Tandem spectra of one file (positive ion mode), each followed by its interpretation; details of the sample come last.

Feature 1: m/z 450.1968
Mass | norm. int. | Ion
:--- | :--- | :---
69.0343 | 86 | C4H5O+
81.0341 | 114 | C5H5O+
85.0290 | 288 | C4H5O2+
91.0549 | 81 | C7H7+
97.0288 | 127 | C5H5O2+
105.0703 | 80 | C8H9+
107.0495 | 181 | C7H7O+
109.0288 | 121 | C6H5O2+
121.0651 | 219 | C8H9O+
127.0391 | 172 | C6H7O3+
133.0651 | 81 | C9H9O+
137.0597 | 331 | C8H9O2+
145.0495 | 81 | C6H9O4+
153.0185 | 178 | C7H5O4+
153.0547 | 69 | C8H9O3+
161.0597 | 920 | C10H9O2+
161.0960 | 237 | C11H13O+
163.0753 | 189 | C10H11O2+
175.0759 | 82 | C11H11O2+
179.0703 | 210 | C10H11O3+
183.1015 | 105 | C10H15O3+
189.0909 | 454 | C12H13O2+
207.1015 | 1000 | C12H15O3+
235.0963 | 231 | C13H15O4+
253.1073 | 96 | C13H17O5+ loss of C6H15NO6
271.1176 | 212 | C13H19O6+ loss of C6H13NO5
361.1279 | 156 | C19H21O7+ loss of H11NO4
379.1400 | 86 | C19H23O8+ loss of H9NO3
ID: Likely formula C19H28O11 ([M+NH4]+, ion C19H32NO11+). Class: Organooxygen compounds. CE 27.5.

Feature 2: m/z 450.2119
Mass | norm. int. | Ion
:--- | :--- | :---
70.0295 | 42 | C3H4NO+
88.0399 | 548 | C3H6NO2+
122.0365 | 70 | 
137.0597 | 1000 | C8H9O2+
151.0753 | 41 | C9H11O2+
161.0597 | 101 | C10H9O2+
167.0704 | 83 | C9H11O3+
175.0753 | 60 | C11H11O2+
181.0496 | 55 | C9H9O4+
189.0910 | 57 | C12H13O2+
351.1589 | 90 | C22H23O4+ loss of CH9NO4
432.2010 | 154 | C23H30NO7+ loss of H2O
ID: Likely formula C23H31NO8 ([M+H]+, ion C23H32NO8+). CE 27.5.

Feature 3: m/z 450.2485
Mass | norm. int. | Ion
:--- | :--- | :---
67.0550 | 233 | C5H7+
69.0706 | 156 | C5H9+
79.0549 | 236 | C6H7+
81.0707 | 197 | C6H9+
93.0705 | 266 | C7H9+
95.0499 | 200 | C6H7O+
95.0861 | 203 | C7H11+
105.0704 | 302 | C8H9+
107.0495 | 333 | C7H7O+
107.0857 | 257 | C8H11+
117.0700 | 146 | C9H9+
119.0859 | 283 | C9H11+
121.1013 | 219 | C9H13+
123.0443 | 177 | C7H7O2+
131.0855 | 169 | C10H11+
133.1016 | 160 | C10H13+
143.0859 | 150 | C11H11+
145.1013 | 327 | C11H13+
155.0701 | 143 | C8H11O3+
158.0734 | 187 | C11H10O+•
167.0703 | 1000 | C9H11O3+
173.0964 | 457 | C12H13O+
181.0498 | 182 | C9H9O4+
181.0861 | 216 | C10H13O3+
201.0911 | 811 | C13H13O2+
219.1018 | 142 | C13H15O3+
233.1172 | 385 | C14H17O3+
251.1275 | 551 | C14H19O4+ loss of C10H17NO3
ID: Likely formula C24H32O7 ([M+NH4]+, ion C24H36NO7+). CE 27.5.
Possible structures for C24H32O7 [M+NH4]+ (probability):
  0.13 CCOc1c(OC)cc(C2OC(c3cc(OC)c(O)c(OC)c3)C(C)C2C)cc1OC (in silico)
  0.03 3,4-dimethyl-2,5-bis(3,4,5-trimethoxyphenyl)oxolane, COc1cc(C2OC(c3cc(OC)c(OC)c(OC)c3)C(C)C2C)cc(OC)c1OC
  0.84 not listed

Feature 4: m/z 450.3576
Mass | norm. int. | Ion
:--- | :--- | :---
55.0550 | 220 | C4H7+
67.0550 | 376 | C5H7+
69.0706 | 327 | C5H9+
79.0547 | 295 | C6H7+
81.0706 | 677 | C6H9+
93.0704 | 633 | C7H9+
95.0859 | 1000 | C7H11+
105.0700 | 342 | C8H9+
107.0858 | 645 | C8H11+
109.1016 | 627 | C8H13+
119.0859 | 415 | C9H11+
121.1015 | 720 | C9H13+
123.1172 | 305 | C9H15+
133.1012 | 532 | C10H13+
135.1169 | 846 | C10H15+
145.1011 | 245 | C11H13+
147.1165 | 400 | C11H15+
149.1325 | 226 | C11H17+
159.1167 | 415 | C12H15+
177.0544 | 242 | C10H9O3+
177.1274 | 300 | C12H17O+
181.1221 | 230 | C11H17O2+
187.1483 | 219 | C14H19+
195.1382 | 409 | C12H19O2+
379.3003 | 220 | C27H39O+ loss of H9NO3
397.3092 | 999 | C27H41O2+ loss of 2 H2O + NH3
415.3207 | 908 | C27H43O3+ loss of H2O + NH3
433.3328 | 625 | C27H45O4+ loss of NH3
ID: The ion is C27H48NO4+. CE 27.5.

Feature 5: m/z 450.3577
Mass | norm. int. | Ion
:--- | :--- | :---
55.0551 | 143 | C4H7+
67.0551 | 170 | C5H7+
69.0707 | 153 | C5H9+
79.0549 | 124 | C6H7+
81.0705 | 352 | C6H9+
91.0548 | 167 | C7H7+
93.0705 | 274 | C7H9+
95.0861 | 481 | C7H11+
105.0703 | 361 | C8H9+
107.0860 | 451 | C8H11+
109.1015 | 284 | C8H13+
119.0857 | 429 | C9H11+
121.1015 | 446 | C9H13+
133.1013 | 526 | C10H13+
135.1170 | 326 | C10H15+
145.1011 | 204 | C11H13+
147.1169 | 501 | C11H15+
149.1325 | 164 | C11H17+
159.1168 | 187 | C12H15+
161.1323 | 169 | C12H17+
187.1481 | 143 | C14H19+
189.1637 | 210 | C14H21+
191.1795 | 545 | C14H23+
201.1640 | 143 | C15H21+
203.1795 | 133 | C15H23+
207.1380 | 403 | C13H19O2+
397.3102 | 1000 | C27H41O2+ loss of 2 H2O + NH3
415.3209 | 372 | C27H43O3+ loss of H2O + NH3
ID: The ion is C27H48NO4+. CE 27.5.

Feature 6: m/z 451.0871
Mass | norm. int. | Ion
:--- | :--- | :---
73.0292 | 136 | C3H5O2+
137.0234 | 45 | C7H5O3+
169.0133 | 74 | 
319.0448 | 1000 | C15H11O8+ loss of C5H8O4
320.0479 | 49 | 
ID: [M+H]+ of C20H18O12. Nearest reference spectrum Myricetin-3-O-xyloside, O=c1c(OC2OCC(O)C(O)C2O)c(-c2cc(O)c(O)c(O)c2)oc2cc(O)cc(O)c12; the fit is partial, so an isomer is as likely. Compound class: Phenylpropanoids and polyketides / Flavonoids. CE 27.5.

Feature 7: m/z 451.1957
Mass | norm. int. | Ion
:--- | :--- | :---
79.0548 | 99 | C6H7+
91.0546 | 159 | C7H7+
95.0498 | 112 | C6H7O+
107.0495 | 245 | C7H7O+
121.0651 | 196 | C8H9O+
123.0443 | 269 | C7H7O2+
129.0698 | 212 | C10H9+
131.0494 | 81 | C9H7O+
137.0599 | 308 | C8H9O2+
140.0466 | 171 | C7H8O3+•
147.0441 | 579 | C9H7O2+
147.0800 | 147 | C10H11O+
149.0593 | 140 | C9H9O2+
151.0755 | 83 | C9H11O2+
153.0546 | 116 | C8H9O3+
155.0704 | 252 | C8H11O3+
157.0647 | 98 | C11H9O+
161.0600 | 142 | C10H9O2+
163.0757 | 81 | C10H11O2+
167.0703 | 1000 | C9H11O3+
175.0753 | 658 | C11H11O2+
181.0858 | 463 | C10H13O3+
193.0861 | 145 | C11H13O3+
205.0855 | 90 | C12H13O3+
301.1075 | 170 | C17H17O5+ loss of C6H14O4
329.1380 | 304 | C19H21O5+ loss of C4H10O4
346.1406 | 127 | C19H22O6+•
347.1486 | 846 | C19H23O6+ loss of C4H8O3
ID: Likely formula C23H30O9 ([M+H]+, ion C23H31O9+). CE 27.5.

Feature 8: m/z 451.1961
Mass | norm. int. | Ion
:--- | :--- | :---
69.0343 | 41 | C4H5O+
79.0549 | 50 | C6H7+
81.0342 | 50 | C5H5O+
81.0705 | 44 | C6H9+
85.0290 | 55 | C4H5O2+
93.0704 | 118 | C7H9+
109.1016 | 49 | C8H13+
121.1015 | 102 | C9H13+
125.0599 | 157 | C7H9O2+
149.0960 | 49 | C10H13O+
153.0547 | 1000 | C8H9O3+
161.0598 | 48 | C10H9O2+
177.0549 | 48 | C10H9O3+
191.0705 | 84 | C11H11O3+
193.0860 | 103 | C11H13O3+
233.1174 | 50 | C14H17O3+
261.1489 | 44 | C16H21O3+ loss of C7H10O6
289.1434 | 94 | C17H21O4+ loss of C6H10O5
ID: The ion is C23H31O9+. CE 27.5.

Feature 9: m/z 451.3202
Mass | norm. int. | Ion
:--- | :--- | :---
67.0550 | 287 | C5H7+
79.0548 | 287 | C6H7+
81.0705 | 632 | C6H9+
91.0547 | 343 | C7H7+
93.0704 | 506 | C7H9+
95.0860 | 628 | C7H11+
105.0702 | 688 | C8H9+
107.0858 | 689 | C8H11+
109.1014 | 388 | C8H13+
119.0857 | 886 | C9H11+
121.1013 | 496 | C9H13+
131.0855 | 433 | C10H11+
133.1011 | 570 | C10H13+
143.0854 | 252 | C11H11+
145.1011 | 566 | C11H13+
147.1168 | 350 | C11H15+
157.1010 | 285 | C12H13+
159.1168 | 525 | C12H15+
161.1324 | 244 | C12H17+
171.1165 | 274 | C13H15+
173.1324 | 299 | C13H17+
185.1326 | 266 | C14H17+
187.1481 | 392 | C14H19+
199.1478 | 287 | C15H19+
201.1636 | 447 | C15H21+
213.1635 | 341 | 
405.3150 | 468 | C29H41O+ loss of CH2O2
451.3205 | 1000 | precursor
ID: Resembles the [M+H-H2O]+ spectrum of enoxolone (CC1(C(=O)O)CCC2(C)CCC3(C)C(=CC(=O)C4C5(C)CCC(O)C(C)(C)C5CCC43C)C2C1, m/z 453.3363); the precursor differs by -H2. That gives C30H43O3+. Treat the relationship as a lead only. CE 27.5.

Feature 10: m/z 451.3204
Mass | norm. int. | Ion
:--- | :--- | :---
67.0550 | 254 | C5H7+
81.0705 | 458 | C6H9+
83.0497 | 387 | C5H7O+
91.0547 | 288 | C7H7+
93.0704 | 419 | C7H9+
95.0860 | 657 | C7H11+
105.0702 | 821 | C8H9+
107.0858 | 659 | C8H11+
109.1015 | 376 | C8H13+
119.0857 | 1000 | C9H11+
121.1014 | 385 | C9H13+
131.0856 | 462 | C10H11+
133.1012 | 594 | C10H13+
143.0854 | 238 | C11H11+
145.1011 | 745 | C11H13+
147.1166 | 374 | C11H15+
157.1011 | 372 | C12H13+
159.1169 | 408 | C12H15+
171.1164 | 277 | C13H15+
173.1325 | 264 | C13H17+
175.1481 | 419 | C13H19+
185.1322 | 215 | 
187.1480 | 661 | C14H19+
189.1635 | 324 | C14H21+
199.1479 | 282 | C15H19+
201.1637 | 270 | 
405.3160 | 342 | C29H41O+ loss of CH2O2
451.3245 | 501 | precursor
ID: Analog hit: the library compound | CC1(C(=O)O)CCC2(C)CCC3(C)C(=C2C1)CC(=O)C1C2(C)CCC(=O)C(C)(C)C2CCC13C | [M+H]+ | delta -18.0106 | -H2O. Ion formula C30H43O3+. Suggests water lost: an anhydro form, or an in-source dehydration ion of the same compound. The link is tentative. CE 27.5.

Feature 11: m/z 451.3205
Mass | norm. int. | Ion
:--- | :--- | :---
67.0550 | 175 | C5H7+
69.0705 | 140 | C5H9+
81.0705 | 240 | C6H9+
93.0704 | 180 | C7H9+
95.0860 | 271 | C7H11+
105.0702 | 258 | C8H9+
107.0859 | 308 | C8H11+
109.1014 | 207 | C8H13+
119.0857 | 376 | C9H11+
121.1012 | 225 | C9H13+
131.0856 | 175 | C10H11+
133.1012 | 299 | C10H13+
143.0855 | 150 | C11H11+
145.1011 | 289 | C11H13+
147.1168 | 195 | C11H15+
157.1010 | 214 | C12H13+
159.1169 | 194 | C12H15+
161.1324 | 145 | C12H17+
173.1327 | 142 | C13H17+
185.1325 | 176 | C14H17+
187.1479 | 294 | C14H19+
193.0496 | 157 | 
201.1637 | 142 | C15H21+
213.1635 | 201 | 
253.1949 | 258 | 
299.2004 | 238 | 
405.3153 | 543 | C29H41O+ loss of CH2O2
451.3225 | 1000 | precursor
ID: Level 3: related to the [M+H-H2O]+ ion of enoxolone, CC1(C(=O)O)CCC2(C)CCC3(C)C(=CC(=O)C4C5(C)CCC(O)C(C)(C)C5CCC43C)C2C1, with -H2 (-2.0157 Da). That gives C30H43O3+. The scaffold is a hypothesis. CE 27.5.

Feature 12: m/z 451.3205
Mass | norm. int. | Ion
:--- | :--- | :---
55.0550 | 127 | 
67.0550 | 179 | C5H7+
69.0706 | 139 | C5H9+
79.0549 | 115 | C6H7+
81.0704 | 305 | C6H9+
89.0604 | 154 | 
91.0548 | 140 | C7H7+
93.0704 | 183 | C7H9+
95.0862 | 351 | C7H11+
105.0704 | 301 | C8H9+
107.0857 | 292 | C8H11+
109.1015 | 136 | C8H13+
119.0856 | 266 | C9H11+
121.1013 | 167 | C9H13+
131.0857 | 206 | C10H11+
133.1013 | 151 | C10H13+
145.1009 | 213 | C11H13+
157.1015 | 127 | C12H13+
159.1168 | 146 | C12H15+
169.1010 | 118 | 
171.1175 | 152 | C13H15+
175.1475 | 231 | C13H19+
177.1638 | 122 | C13H21+
187.1488 | 104 | C14H19+
387.3051 | 233 | 
405.3153 | 379 | C29H41O+ loss of CH2O2
433.3095 | 428 | C30H41O2+ loss of H2O
451.3203 | 1000 | precursor
ID: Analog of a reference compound (CC1(C(=O)O)CCC2(C)CCC3(C)C(=C2C1)CC(=O)C1C2(C)CCC(=O)C(C)(C)C2CCC13C); mass difference -18.0106, -H2O. Ion formula C30H43O3+. The link is tentative. CE 27.5.

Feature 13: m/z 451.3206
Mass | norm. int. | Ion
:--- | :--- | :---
81.0706 | 367 | C6H9+
83.0498 | 262 | C5H7O+
91.0548 | 243 | C7H7+
93.0704 | 394 | C7H9+
95.0861 | 520 | C7H11+
105.0703 | 558 | C8H9+
107.0860 | 518 | C8H11+
109.1015 | 270 | C8H13+
119.0858 | 1000 | C9H11+
121.1015 | 402 | C9H13+
131.0856 | 314 | C10H11+
133.1013 | 506 | C10H13+
145.1012 | 550 | C11H13+
147.1168 | 353 | C11H15+
157.1012 | 300 | C12H13+
159.1170 | 387 | C12H15+
161.1326 | 452 | C12H17+
171.1169 | 242 | C13H15+
173.1326 | 402 | C13H17+
175.1481 | 262 | C13H19+
187.1482 | 381 | C14H19+
189.1639 | 413 | C14H21+
199.1481 | 337 | C15H19+
201.1639 | 271 | C15H21+
213.1637 | 257 | C16H21+
217.1587 | 305 | C15H21O+
405.3155 | 420 | C29H41O+ loss of CH2O2
451.3209 | 583 | precursor
ID: The ion is C30H43O3+. CE 27.5.

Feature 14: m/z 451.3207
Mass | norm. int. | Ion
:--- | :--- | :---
81.0706 | 826 | C6H9+
83.0498 | 252 | C5H7O+
91.0548 | 282 | C7H7+
93.0704 | 457 | C7H9+
95.0861 | 595 | C7H11+
105.0703 | 596 | C8H9+
107.0860 | 666 | C8H11+
109.1015 | 330 | C8H13+
119.0858 | 1000 | C9H11+
121.1015 | 422 | C9H13+
131.0856 | 417 | C10H11+
133.1013 | 550 | C10H13+
145.1012 | 677 | C11H13+
147.1170 | 356 | C11H15+
157.1013 | 308 | C12H13+
159.1170 | 435 | C12H15+
161.1326 | 251 | C12H17+
171.1168 | 275 | C13H15+
173.1326 | 327 | C13H17+
175.1481 | 360 | C13H19+
187.1482 | 564 | C14H19+
189.1639 | 366 | C14H21+
199.1482 | 320 | C15H19+
201.1638 | 359 | C15H21+
213.1640 | 233 | C16H21+
405.3154 | 687 | C29H41O+ loss of CH2O2
433.3106 | 292 | C30H41O2+ loss of H2O
451.3225 | 928 | precursor
ID: The ion is C30H43O3+. CE 27.5.

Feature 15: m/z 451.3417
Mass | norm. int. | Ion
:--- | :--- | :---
67.0550 | 348 | C5H7+
71.0499 | 413 | 
79.0549 | 367 | 
81.0705 | 646 | C6H9+
91.0548 | 386 | C7H7+
93.0704 | 731 | C7H9+
95.0860 | 759 | C7H11+
105.0702 | 818 | C8H9+
107.0859 | 703 | C8H11+
109.1014 | 436 | C8H13+
119.0858 | 776 | C9H11+
121.1013 | 531 | C9H13+
131.0856 | 469 | C10H11+
133.1012 | 574 | C10H13+
135.1167 | 417 | C10H15+
145.1012 | 618 | C11H13+
147.1168 | 526 | C11H15+
149.1325 | 398 | C11H17+
153.0546 | 321 | 
159.1169 | 445 | C12H15+
161.1324 | 459 | C12H17+
173.1326 | 359 | C13H17+
189.1637 | 371 | 
191.1429 | 345 | C13H19O+
207.1743 | 386 | C14H23O+
385.3106 | 317 | C26H41O2+ loss of CH6O3
397.3101 | 470 | C27H41O2+ loss of 3 H2O
433.3312 | 1000 | C27H45O4+ loss of H2O
ID: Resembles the [M+H]+ spectrum of Gymnemagenin (CC1(C)CC2C3=CCC4C5(C)CCC(O)C(C)(CO)C5CCC4(C)C3(C)CC(O)C2(CO)C(O)C1O, m/z 507.3680); the precursor differs by -C3H4O. Likely C27H46O5, observed as [M+H]+. Treat the relationship as a lead only. CE 27.5.

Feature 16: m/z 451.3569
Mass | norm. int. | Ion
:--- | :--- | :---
67.0550 | 200 | C5H7+
69.0706 | 237 | C5H9+
81.0706 | 546 | C6H9+
91.0547 | 181 | C7H7+
93.0704 | 381 | C7H9+
95.0860 | 522 | C7H11+
105.0703 | 368 | C8H9+
107.0860 | 606 | C8H11+
109.1016 | 204 | C8H13+
119.0858 | 413 | C9H11+
121.1014 | 411 | C9H13+
133.1013 | 375 | C10H13+
135.1169 | 294 | C10H15+
145.1012 | 280 | C11H13+
147.1168 | 225 | C11H15+
149.1325 | 611 | C11H17+
157.1012 | 176 | C12H13+
159.1170 | 223 | C12H15+
163.1482 | 720 | C12H19+
177.1637 | 162 | C13H21+
203.1793 | 167 | C15H23+
215.1795 | 208 | C16H23+
229.1949 | 183 | C17H25+
241.1947 | 186 | C18H25+
255.2108 | 346 | C19H27+ loss of C12H20O2
327.2318 | 267 | C22H31O2+ loss of C9H16
391.3356 | 225 | C29H43+ loss of C2H4O2
451.3577 | 1000 | precursor
ID: The ion is C31H47O2+. Class: Prenol lipids. CE 27.5.

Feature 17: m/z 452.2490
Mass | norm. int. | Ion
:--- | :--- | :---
57.0344 | 385 | C3H5O+
61.0293 | 178 | C2H5O2+
67.0550 | 185 | C5H7+
69.0343 | 435 | C4H5O+
71.0499 | 190 | C4H7O+
73.0291 | 768 | C3H5O2+
79.0549 | 72 | C6H7+
81.0341 | 90 | C5H5O+
81.0705 | 390 | C6H9+
85.0290 | 1000 | C4H5O2+
87.0446 | 72 | C4H7O2+
91.0547 | 55 | C7H7+
93.0703 | 65 | C7H9+
95.0860 | 92 | C7H11+
97.0289 | 664 | C5H5O2+
105.0701 | 79 | C8H9+
107.0859 | 77 | C8H11+
109.0287 | 72 | C6H5O2+
115.0392 | 582 | C5H7O3+
123.1171 | 158 | C9H15+
127.0391 | 292 | C6H7O3+
133.0496 | 186 | C5H9O4+
141.1271 | 74 | C9H17O+
145.0495 | 401 | C6H9O4+
150.0759 | 67 | C5H12NO4+
163.0602 | 145 | C6H11O5+
223.0598 | 64 | C11H11O5+
241.0699 | 84 | 
ID: Likely formula C20H34O10 ([M+NH4]+, ion C20H38NO10+). CE 27.5.

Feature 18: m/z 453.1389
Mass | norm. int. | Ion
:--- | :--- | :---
69.0342 | 61 | C4H5O+
85.0290 | 160 | C4H5O2+
97.0289 | 53 | C5H5O2+
119.0494 | 41 | C8H7O+
123.0443 | 519 | C7H7O2+
127.0390 | 51 | C6H7O3+
139.0390 | 1000 | C7H7O3+
147.0440 | 132 | C9H7O2+
151.0390 | 40 | C8H7O3+
153.0181 | 51 | C7H5O4+
165.0547 | 122 | C9H9O3+
291.0861 | 107 | C15H15O6+ loss of C6H10O5
ID: Likely formula C21H24O11 ([M+H]+, ion C21H25O11+). Class: Flavonoids. CE 27.5.
Possible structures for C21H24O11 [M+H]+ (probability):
  0.50 Catechin 7-O-glucopyranoside, OCC1OC(Oc2cc(O)c3c(c2)OC(c2ccc(O)c(O)c2)C(O)C3)C(O)C(O)C1O
  0.17 Catechin-5-O-glucoside, OCC1OC(Oc2cc(O)cc3c2CC(O)C(c2ccc(O)c(O)c2)O3)C(O)C(O)C1O
  0.07 Catechin 4'-O-glucopyranoside, OCC1OC(Oc2ccc(C3Oc4cc(O)cc(O)c4CC3O)cc2O)C(O)C(O)C1O
  0.05 Catechin 3'-glucoside, OCC1OC(Oc2cc(C3Oc4cc(O)cc(O)c4CC3O)ccc2O)C(O)C(O)C1O
  0.21 not listed

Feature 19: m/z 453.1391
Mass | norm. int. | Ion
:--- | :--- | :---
85.0290 | 101 | C4H5O2+
97.0288 | 58 | C5H5O2+
123.0443 | 522 | C7H7O2+
139.0390 | 1000 | C7H7O3+
147.0439 | 180 | C9H7O2+
151.0390 | 46 | C8H7O3+
163.0392 | 55 | C9H7O3+
165.0548 | 154 | C9H9O3+
207.0651 | 46 | C11H11O4+
291.0856 | 208 | C15H15O6+ loss of C6H10O5
453.1364 | 41 | precursor
ID: Likely formula C21H24O11 ([M+H]+, ion C21H25O11+). Class: Flavonoids. CE 27.5.
Possible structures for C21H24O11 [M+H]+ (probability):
  0.50 Catechin 7-O-glucopyranoside, OCC1OC(Oc2cc(O)c3c(c2)OC(c2ccc(O)c(O)c2)C(O)C3)C(O)C(O)C1O
  0.17 Catechin-5-O-glucoside, OCC1OC(Oc2cc(O)cc3c2CC(O)C(c2ccc(O)c(O)c2)O3)C(O)C(O)C1O
  0.07 Catechin 4'-O-glucopyranoside, OCC1OC(Oc2ccc(C3Oc4cc(O)cc(O)c4CC3O)cc2O)C(O)C(O)C1O
  0.05 Catechin 3'-glucoside, OCC1OC(Oc2cc(C3Oc4cc(O)cc(O)c4CC3O)ccc2O)C(O)C(O)C1O
  0.21 not listed

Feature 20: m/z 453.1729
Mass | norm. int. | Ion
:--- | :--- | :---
55.0550 | 7 | C4H7+
95.0498 | 8 | C6H7O+
100.1123 | 34 | 
123.0442 | 13 | C7H7O2+
125.0600 | 10 | C7H9O2+
135.0440 | 7 | C8H7O2+
137.0601 | 7 | C8H9O2+
143.0315 | 7 | C4H8NaO4+
153.0547 | 19 | C8H9O3+
181.0494 | 7 | C9H9O4+
181.0848 | 8 | 
182.1537 | 7 | 
183.0656 | 10 | C9H11O4+
185.0420 | 19 | C6H10NaO5+
185.0811 | 23 | C9H13O4+
186.0844 | 19 | 
203.0526 | 142 | C6H12NaO6+
210.1490 | 8 | 
229.1190 | 8 | 
247.1321 | 13 | 
273.1086 | 12 | 
291.1199 | 147 | C14H20NaO5+ loss of C6H10O5
291.1502 | 9 | 
292.1246 | 8 | 
309.1212 | 8 | 
409.1836 | 70 | C19H30NaO8+ loss of CO2
435.3366 | 12 | 
453.1731 | 1000 | precursor
ID: Likely formula C20H30O10 ([M+Na]+, ion C20H30NaO10+). CE 27.5.

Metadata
Source given for the study: Callistemon rigidus
MS platform: Q Exactive
Title: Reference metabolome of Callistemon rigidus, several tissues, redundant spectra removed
